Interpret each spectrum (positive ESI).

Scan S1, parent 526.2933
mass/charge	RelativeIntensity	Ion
79.0621	893
81.0771	599
86.1032	135
91.0614	895
93.0769	572
95.0542	143
95.0915	361
98.9900	234
104.1128	146
105.0511	346
105.0761	420
107.0914	213
117.0752	302
119.0916	285
125.0060	160
129.0757	136
131.0913	203
145.1062	207
157.1055	130
184.0772	315	C12H10NO+
385.2757	999	C25H37O3+
386.2812	227
-> Formula only (level 4): ion C27H45NO7P+; adduct uncertain. Observed at 2.9 min.

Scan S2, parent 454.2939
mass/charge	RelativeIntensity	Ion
79.0599	33
81.0774	101
83.0914	45
85.1090	113
86.1060	54
95.0941	128
96.0938	33
98.9904	238
123.0855	58
123.1201	41
135.1207	42
136.9342	41
172.9557	35
184.0810	60
228.9845	41
282.2817	230	C18H36NO+
283.2874	52
311.2617	54	C19H35O3+
313.2757	999	C19H37O3+
314.2784	261
315.2826	63
454.2986	66	C21H45NO7P+ precursor
-> Fragments are those of a lysophosphatidylethanolamine. Mass fits LPE 16:0, C21H44NO7P, as [M+H]+. Observed at 3.0 min.

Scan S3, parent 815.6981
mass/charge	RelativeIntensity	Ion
86.1037	215
104.1136	26
125.0051	154
184.0775	999	C12H10NO+
185.0803	73
-> C47H96N2O6P+; most likely C47H95N2O6P as [M+H]+. No structure assigned. Class: Sphingolipids. Confidence 0.94. Observed at 4.0 min.

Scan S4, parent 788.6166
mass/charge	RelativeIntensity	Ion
86.1037	261
125.0054	195
184.0776	999	C12H10NO+
185.0811	61
-> C44H87NO8P+; most likely C44H86NO8P as [M+H]+. No structure assigned. Confidence 0.94. Observed at 4.0 min.

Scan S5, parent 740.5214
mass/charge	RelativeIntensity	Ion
79.0612	32
81.0772	107
83.0925	49
86.1032	280
95.0918	68
104.1131	42
107.0922	41
109.1093	24
121.1057	27
125.0057	218
133.1067	21
184.0771	999	C12H10NO+
185.0823	55
263.2411	33
306.2821	24
597.4967	35
599.5032	86	C39H67O4+
600.5017	38
603.5385	57	C39H71O4+
740.5231	25	C41H75NO8P+ precursor
-> Composition C41H75NO8P+; not identified further. Class: Glycerophospholipids. Confidence 0.98. Observed at 5.3 min.

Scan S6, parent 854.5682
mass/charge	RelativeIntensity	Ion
79.0618	39
81.0780	45
83.0925	21
86.1037	279
87.1064	21
91.0609	30
95.0922	41
107.0900	32
125.0058	163
146.9862	185	C4H4O4P+
184.0773	999	C12H10NO+
185.0815	52
671.4993	80
672.5090	36
795.4922	55
796.4971	44	C46H71NO8P+ (loss of C4H10)
854.5652	33	C50H81NO8P+ precursor
-> C50H81NO8P+; most likely C50H80NO8P as [M+H]+. No structure assigned. Class: Glycerophospholipids. Confidence 0.91. Observed at 5.5 min.

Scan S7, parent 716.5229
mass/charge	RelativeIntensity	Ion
79.0617	51
81.0766	121
83.0928	69
85.1102	21
86.1034	214
93.0790	31
95.0938	97
97.1091	24
98.9873	33
104.1148	45
109.1058	21
121.1047	45
125.0055	262
153.1357	23
184.0780	999	C12H10NO+
185.0804	54
239.2388	31
282.2850	21
306.2808	32
308.2915	34
575.5020	225
576.5067	41
-> Composition C39H75NO8P+; not identified further. Class: Glycerophospholipids. Confidence 0.99. Observed at 5.6 min.

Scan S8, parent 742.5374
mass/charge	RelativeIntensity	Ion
79.0619	93
81.0771	167
83.0929	77
86.1035	273
91.0616	45
93.0765	72
95.0923	155
97.1055	36
107.0927	44
109.1068	39
120.9714	36
121.1047	28
125.0049	193
135.1212	29
184.0774	999	C12H10NO+
185.0801	38
306.2770	31
308.2982	35
599.5006	59
601.5200	232	C39H69O4+
602.5192	96	C38H68NO4+
603.5284	50
-> Composition C41H77NO8P+; not identified further. Confidence 0.99. Observed at 5.6 min.

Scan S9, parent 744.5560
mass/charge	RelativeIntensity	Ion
79.0615	23
81.0772	65
83.0928	47
86.1033	239
93.0769	31
95.0924	63
97.1084	26
107.0911	27
109.1066	26
125.0052	174
184.0773	999	C12H10NO+
185.0795	78
308.2945	32
601.5211	46	C39H69O4+
602.5198	24
603.5350	132	C39H71O4+
604.5350	50	C38H70NO4+
605.5492	28
-> Composition C41H79NO8P+; not identified further. Class: Glycerophospholipids. Confidence 0.99. Observed at 6.1 min.

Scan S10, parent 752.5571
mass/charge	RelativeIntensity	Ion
79.0619	104
81.0772	82
83.0934	37
85.1089	41
86.1034	458
91.0613	65
93.0766	57
95.0920	139
97.0724	30
98.9916	25
105.0774	25
119.0924	39
121.1058	28
125.0054	201
146.9863	136	C4H4O4P+
163.0212	27
184.0777	999	C12H10NO+
185.0811	44
279.2721	25
361.2734	71	C23H37O3+
573.4857	51
697.4774	42
-> C43H79NO7P+; most likely C43H78NO7P as [M+H]+. No structure assigned. Class: Glycerophospholipids. Confidence 0.94. Observed at 6.2 min.

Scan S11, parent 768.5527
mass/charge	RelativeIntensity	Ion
79.0599	88
81.0779	107
83.0919	82
85.1075	52
86.1027	194
91.0599	39
93.0782	53
95.0925	93
97.1062	51
102.1329	40
109.1054	54
120.9714	188
125.0055	131
135.1227	49
146.9891	55
164.0143	63
184.0765	999	C12H10NO+
185.0817	56
341.3049	39
625.5153	40
627.5286	76
766.5386	59
-> Composition C43H79NO8P+; not identified further. Class: Glycerophospholipids. Confidence 0.99. Observed at 6.9 min.

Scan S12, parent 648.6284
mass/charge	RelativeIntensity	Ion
79.0613	38
82.0728	155
83.0904	28
93.0759	51
95.0770	47
96.0873	64
164.9275	41
236.2359	31
250.2533	73	C17H32N+
252.2724	101
253.2779	32
262.2552	72	C18H32N+
263.2552	40
264.2707	999	C18H34N+
265.2739	180
282.2767	59
283.2871	24
632.6360	22
645.5967	30
-> C42H82NO3+; most likely C42H81NO3 as [M+H]+. No structure assigned. Class: Sphingolipids. Confidence 0.95. Observed at 7.2 min.

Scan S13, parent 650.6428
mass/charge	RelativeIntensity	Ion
79.0602	108
81.0772	78
82.0713	190
83.0928	40
93.0754	50
95.0908	40
96.0852	41
121.1045	43
224.2410	69
235.2278	41
236.2089	40
236.2402	455	C16H30N+
237.2464	69
250.2560	210	C17H32N+
252.2682	43	C17H34N+
252.9296	43
254.2478	86	C16H32NO+
264.2717	999	C18H34N+
265.2734	203
282.2790	201	C18H36NO+
632.6372	78	C42H82NO2+ (loss of H2O)
647.4396	60
-> Cer 42:1;O2, C42H83NO3, [M+H]+; ceramide by its class-specific fragments. Only the total of carbons and double bonds is known. Observed at 7.6 min.

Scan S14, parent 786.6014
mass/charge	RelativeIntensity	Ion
83.0921	28
85.1085	24
86.1033	235
95.0912	21
125.0054	179
146.9861	22
184.0769	999	C12H10NO+
185.0817	47
577.5213	21
782.5734	25
786.5985	32	C44H85NO8P+ precursor
-> Composition C44H85NO8P+; not identified further. Class: Glycerophospholipids. Confidence 0.99. Observed at 7.8 min.

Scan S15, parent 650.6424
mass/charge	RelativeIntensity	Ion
81.0632	137
82.0718	305
83.0903	122
91.0613	125
93.0783	122
95.0879	158
96.0895	93
236.2389	705	C16H30N+
237.2430	170
238.2450	95
250.2538	378	C17H32N+
254.2502	109	C16H32NO+
264.2723	999
265.2739	198
282.2800	125	C18H36NO+
282.3089	92
284.2983	124	C18H38NO+
396.4165	93
520.5878	107	C36H74N+
632.6387	163	C42H82NO2+ (loss of H2O)
634.6448	243
635.6693	117
-> [M+H]+ of Cer 42:1;O2, C42H83NO3 (rule-based lipid annotation). Observed at 8.1 min.

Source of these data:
Sample origin: Mus musculus
Acquired on: impact
Preparation in this study: Tissue homogenized in 50% methanol (aqueous) then 3:1 dichloromethane:methanol (organic); UHPLC C8 column, water/acetonitrile with 0.1% formic acid; Bruker Maxis Impact HD QTOF, positive mode, data-dependent MS/MS.
Run details: treatment: uninfected control; time: 8 weeks post-infection; material: ear tissue, lesion site or matched center; extract: organic (dichloromethane:methanol 3:1)
Study: Leishmania major ear infection Apr 2017
MassIVE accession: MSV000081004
